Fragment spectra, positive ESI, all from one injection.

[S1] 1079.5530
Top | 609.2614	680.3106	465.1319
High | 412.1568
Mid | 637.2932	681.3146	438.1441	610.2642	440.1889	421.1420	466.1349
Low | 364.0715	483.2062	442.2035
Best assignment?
Not annotated. Observed at 8.2 min.

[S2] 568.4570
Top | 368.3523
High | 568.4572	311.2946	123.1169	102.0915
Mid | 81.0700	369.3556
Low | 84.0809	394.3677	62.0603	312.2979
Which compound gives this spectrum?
C33H62NO6+; most likely C33H61NO6 as [M+H]+. No structure assigned. Likely class: Fatty Acyls. Observed at 8.2 min.
Possible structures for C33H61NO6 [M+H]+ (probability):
CCCCCCCCCCCCCCCCCC(=O)OCCN1C(C)(C)CC(OC(=O)CCC(=O)O)CC1(C)C (in silico): 0.22
not listed: 0.78

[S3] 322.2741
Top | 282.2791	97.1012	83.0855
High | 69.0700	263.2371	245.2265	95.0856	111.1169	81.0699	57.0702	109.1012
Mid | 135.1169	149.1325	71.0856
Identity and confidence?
Main product ions: 97.1012 C7H13+, 83.0855 C6H11+. Composition C20H36NO2+; not identified further. Observed at 8.1 min.

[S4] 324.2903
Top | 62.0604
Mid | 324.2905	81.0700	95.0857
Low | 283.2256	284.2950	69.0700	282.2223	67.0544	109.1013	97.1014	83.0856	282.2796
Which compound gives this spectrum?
Assigned ions: 81.0700 C6H9+, 62.0604 C2H8NO+. [M+H]+ of NAE 18:2, C20H37NO2. Observed at 8.3 min.

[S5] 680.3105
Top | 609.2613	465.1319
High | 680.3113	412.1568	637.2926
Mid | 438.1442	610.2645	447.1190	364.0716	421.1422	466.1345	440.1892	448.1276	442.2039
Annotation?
No annotation. Observed at 8.1 min.

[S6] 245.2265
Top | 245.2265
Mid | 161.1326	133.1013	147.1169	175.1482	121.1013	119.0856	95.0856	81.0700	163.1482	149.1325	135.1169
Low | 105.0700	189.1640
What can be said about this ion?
Assigned ions: 161.1326 C12H17+, 147.1169 C11H15+, 133.1013 C10H13+. Composition C18H29+; not identified further. Observed at 8.1 min.

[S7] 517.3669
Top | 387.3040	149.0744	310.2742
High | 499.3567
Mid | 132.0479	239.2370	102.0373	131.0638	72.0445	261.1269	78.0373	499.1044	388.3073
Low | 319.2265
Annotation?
Peaks explained: 499.3567 C27H51N2O4S+, 387.3040 C21H43N2O2S+, 310.2742 C19H36NO2+, 239.2370 C16H31O+, 149.0744 C5H13N2OS+, 132.0479 C5H10NOS+. C27H53N2O5S+; most likely C27H52N2O5S as [M+H]+. No structure assigned. Likely class: Fatty Acyls. Observed at 8.1 min.
Possible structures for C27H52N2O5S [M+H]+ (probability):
CCCCCCCCCCCCCCCC(=O)SCCNC(=O)CCNC(=O)C(O)C(C)(C)CO (in silico): 0.14
CC(C)CCCCCCCCCCCCC(=O)SCCNC(=O)CCNC(=O)C(O)C(C)(C)CO (in silico): 0.03
not listed: 0.83

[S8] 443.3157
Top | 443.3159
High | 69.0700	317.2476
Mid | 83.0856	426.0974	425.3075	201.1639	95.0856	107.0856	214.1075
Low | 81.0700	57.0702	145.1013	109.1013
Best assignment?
Peaks explained: 317.2476 C21H33O2+, 83.0856 C6H11+, 69.0700 C5H9+. Composition C28H43O4+; not identified further. Observed at 8.3 min.

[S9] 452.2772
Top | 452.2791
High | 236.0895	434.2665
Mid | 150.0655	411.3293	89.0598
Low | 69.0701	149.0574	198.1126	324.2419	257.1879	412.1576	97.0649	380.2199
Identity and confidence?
Peaks explained: 434.2665 C26H37NNaO3+, 236.0895 C10H15NNaO4+, 149.0574 C7H10NaO2+, 69.0701 C5H9+. C26H39NNaO4+; most likely C26H39NO4 as [M+Na]+. No structure assigned. Observed at 8.1 min.

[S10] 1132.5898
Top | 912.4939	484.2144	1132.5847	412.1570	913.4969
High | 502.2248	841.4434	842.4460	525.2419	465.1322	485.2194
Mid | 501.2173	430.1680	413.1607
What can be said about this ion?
Unknown. Observed at 8.3 min.

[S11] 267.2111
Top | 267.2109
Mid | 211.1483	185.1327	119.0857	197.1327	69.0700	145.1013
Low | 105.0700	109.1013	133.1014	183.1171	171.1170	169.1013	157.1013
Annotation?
Main product ions: 211.1483 C16H19+, 197.1327 C15H17+, 185.1327 C14H17+, 145.1013 C11H13+, 119.0857 C9H11+, 69.0700 C5H9+. Composition C20H27+; not identified further. Observed at 8.3 min.

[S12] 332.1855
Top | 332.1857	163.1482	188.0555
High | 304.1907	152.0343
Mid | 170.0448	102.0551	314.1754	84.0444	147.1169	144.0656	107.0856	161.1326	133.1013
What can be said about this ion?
Peaks explained: 304.1907 C18H26NO3+, 163.1482 C12H19+, 152.0343 C7H6NO3+. Composition C19H26NO4+; not identified further. Observed at 8.1 min.

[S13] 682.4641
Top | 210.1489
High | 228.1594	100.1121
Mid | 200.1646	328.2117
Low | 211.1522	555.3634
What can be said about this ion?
Fragment formulas: 228.1594 C12H22NO3+, 210.1489 C12H20NO2+, 100.1121 C6H14N+. Enniatin A, C36H63N3O9, [M+H]+, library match (level 2). SMILES CC(C)C1OC(=O)C(C(C)CC)N(C)C(=O)C(C(C)C)OC(=O)C(C(C)CC)N(C)C(=O)C(C(C)C)OC(=O)C(C(C)CC)N(C)C1=O No standard was run, so an isomer is possible. Observed at 8.0 min.

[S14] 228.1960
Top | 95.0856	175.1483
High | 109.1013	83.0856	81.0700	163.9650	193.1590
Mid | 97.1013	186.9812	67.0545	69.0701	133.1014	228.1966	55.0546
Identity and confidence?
Assigned ions: 193.1590 C13H21O+, 175.1483 C13H19+, 109.1013 C8H13+, 95.0856 C7H11+, 83.0856 C6H11+, 81.0700 C6H9+. Composition C13H26NO2+; not identified further. Likely class: Fatty Acyls. Observed at 8.3 min.

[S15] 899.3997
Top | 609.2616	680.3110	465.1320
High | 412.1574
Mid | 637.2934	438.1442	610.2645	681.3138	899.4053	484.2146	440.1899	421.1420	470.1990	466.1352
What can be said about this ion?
No annotation. Observed at 8.3 min.

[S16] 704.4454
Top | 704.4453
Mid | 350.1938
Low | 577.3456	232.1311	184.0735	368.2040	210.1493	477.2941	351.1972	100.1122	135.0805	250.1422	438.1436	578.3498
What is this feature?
Assigned ions: 577.3456 C29H50N2NaO8+, 350.1938 C17H29NNaO5+, 232.1311 C12H19NNaO2+, 210.1493 C12H20NO2+. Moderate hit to Enniatin A, CCC(C)C1C(=O)OC(C(C)C)C(=O)N(C)C(C(C)CC)C(=O)OC(C(C)C)C(=O)N(C)C(C(C)CC)C(=O)OC(C(C)C)C(=O)N1C; C36H63N3O9 as [M+Na]+. The formula is firmer than the structure. (Organic acids and derivatives / Peptidomimetics). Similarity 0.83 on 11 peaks. Observed at 8.3 min.

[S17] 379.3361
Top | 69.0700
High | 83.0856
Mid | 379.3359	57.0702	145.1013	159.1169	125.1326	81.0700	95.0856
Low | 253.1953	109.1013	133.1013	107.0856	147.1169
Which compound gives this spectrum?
Peaks explained: 83.0856 C6H11+, 69.0700 C5H9+, 57.0702 C4H9+. Composition C28H43+; not identified further. Observed at 8.0 min.
Possible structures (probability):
Ergosterol, CC(C)C(C)C=CC(C)C1CCC2C3=CC=C4CC(O)CCC4(C)C3CCC21C as [M+H-H2O]+: 0.26
CC(C)C(C)C=CC(C)C1CCC2C3C(O)C=C4CC(O)CCC4(C)C3CCC12C as [M+H-2H2O]+: 0.08
CC1=C(C=CC2=CCCC3(C)C2CCC3C(C)C=CC(C)C(C)C)CC(O)CC1 as [M+H-H2O]+: 0.04
ergosta-7,22-diene-3beta,6beta-diol, CC(C)C(C)C=CC(C)C1CCC2C3=CC(O)C4CC(O)CCC4(C)C3CCC21C as [M+H-2H2O]+: 0.03
not listed: 0.59

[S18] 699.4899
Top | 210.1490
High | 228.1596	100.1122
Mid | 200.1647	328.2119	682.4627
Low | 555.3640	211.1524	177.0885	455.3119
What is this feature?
Neutral formula C36H63N3O9 ([M+NH4]+); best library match Enniatin A, SMILES N1(C)C(=O)C(C(C)C)OC(=O)C(C(C)CC)N(C)C(=O)C(C(C)C)OC(=O)C(C(C)CC)N(C)C(=O)C(C(C)C)OC(=O)C1C(C)CC. A positional isomer or stereoisomer could give the same spectrum. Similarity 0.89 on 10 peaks. Observed at 8.3 min.

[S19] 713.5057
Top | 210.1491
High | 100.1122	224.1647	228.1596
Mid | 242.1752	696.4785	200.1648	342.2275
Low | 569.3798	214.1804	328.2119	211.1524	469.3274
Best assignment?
Fragment formulas: 210.1491 C12H20NO2+, 100.1122 C6H14N+. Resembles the [M+NH4]+ spectrum of a known compound (CCC(C)C1C(=O)OC(C(C)C)C(=O)N(C)C(C(C)C)C(=O)OC(C(C)C)C(=O)N(C)C(C(C)C)C(=O)OC(CC(C)C)C(=O)N1C, m/z 685.4746); the precursor differs by +C2H4. Likely C37H65N3O9, observed as [M+NH4]+. Treat the relationship as a lead only. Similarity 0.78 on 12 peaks. Observed at 8.3 min.

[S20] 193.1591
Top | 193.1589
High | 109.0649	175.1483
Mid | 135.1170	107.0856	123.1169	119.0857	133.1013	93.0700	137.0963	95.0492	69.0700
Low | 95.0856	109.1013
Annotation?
Peaks explained: 175.1483 C13H19+, 135.1170 C10H15+, 109.0649 C7H9O+, 107.0856 C8H11+. Composition C13H21O+; not identified further. Observed at 8.2 min.
Possible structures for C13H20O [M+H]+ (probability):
Ionone, CC(=O)C=CC1C(C)=CCCC1(C)C: 0.39
pseudoionone, CC(=O)C=CC=C(C)CCC=C(C)C: 0.10
7-methyl-4-propan-2-yl-1,3,3a,4,5,7a-hexahydroinden-2-one, CC1=CCC(C(C)C)C2CC(=O)CC12: 0.04
not listed: 0.47

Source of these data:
Sample origin: Alternaria
Instrument: Q Exactive
Preparation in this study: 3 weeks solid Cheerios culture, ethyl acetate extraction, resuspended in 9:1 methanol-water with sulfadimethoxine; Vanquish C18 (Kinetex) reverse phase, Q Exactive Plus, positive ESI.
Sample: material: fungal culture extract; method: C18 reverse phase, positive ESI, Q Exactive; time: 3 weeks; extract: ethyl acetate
Dataset: Chemical and Genetic Fungal Diversity
